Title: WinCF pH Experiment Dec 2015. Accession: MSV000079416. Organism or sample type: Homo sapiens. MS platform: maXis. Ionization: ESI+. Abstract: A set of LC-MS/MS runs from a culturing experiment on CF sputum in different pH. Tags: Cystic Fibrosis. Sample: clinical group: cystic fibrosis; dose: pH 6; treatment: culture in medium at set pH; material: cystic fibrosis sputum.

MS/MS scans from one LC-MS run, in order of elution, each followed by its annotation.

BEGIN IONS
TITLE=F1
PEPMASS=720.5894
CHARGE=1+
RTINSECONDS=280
184.072 999 C5H15NO4P+
407.203 164
185.076 157
602.120 112
303.116 105
218.079 99
136.080 98
297.086 96
335.691 94
186.141 93
132.107 91
215.069 91
647.676 90
679.930 88
END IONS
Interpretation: ether phosphatidylcholine; PC O-32:0; C40H82NO7P; [M+H]+.

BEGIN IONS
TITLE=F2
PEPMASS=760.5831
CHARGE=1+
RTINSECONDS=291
184.072 999 C5H15NO4P+
120.081 281 C8H10N+
153.128 135
185.075 123
136.076 115 C8H10NO+
417.252 115 C25H38O3P+
207.072 110
508.934 105
613.012 105
548.917 104
283.020 102
131.072 99
324.166 99
465.080 99
END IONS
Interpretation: [M+H]+ of PC 34:1, C42H82NO8P (rule-based lipid annotation).

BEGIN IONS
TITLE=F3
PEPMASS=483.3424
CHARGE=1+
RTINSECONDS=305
412.283 999 C26H38NO3+ (loss of H9NO3)
337.251 904 C24H33O+
319.242 368 C24H31+
413.287 268
338.255 254
227.139 181 C11H19N2O3+
414.288 166
158.079 141 C7H12NO3+
320.244 135
227.179 114 C17H23+
199.147 103 C15H19+
213.161 89
209.130 88
430.294 85 C26H40NO4+ (loss of 2 H2O + NH3)
END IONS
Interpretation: Tentative: glycocholic acid (C26H43NO6, [M+NH4]+), CC(CCC(=O)NCC(=O)O)C1CCC2C3C(O)CC4CC(O)CCC4(C)C3CC(O)C12C, or a close isomer. Compound class: Lipids and lipid-like molecules > Steroids and steroid derivatives.

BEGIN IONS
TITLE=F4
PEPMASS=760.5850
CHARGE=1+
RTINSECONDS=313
184.073 999 C5H15NO4P+
617.570 132
439.285 123
103.073 94
185.077 78
758.033 78
308.141 75
313.187 75
420.328 75
354.291 73
676.146 73
760.586 73 C42H83NO8P+ (precursor)
443.264 72
328.270 69
END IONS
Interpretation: [M+H]+ of PC 34:1, C42H82NO8P (rule-based lipid annotation).

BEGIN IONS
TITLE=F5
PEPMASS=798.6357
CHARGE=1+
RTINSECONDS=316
184.073 999 C5H15NO4P+
185.070 135
120.083 111
295.150 76
298.173 73
798.638 73
161.091 71
367.135 69
662.037 65
424.881 64
475.227 64
648.511 64
195.144 63
285.178 63
END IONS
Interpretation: ether phosphatidylcholine; PC O-38:3; C46H88NO7P; [M+H]+.
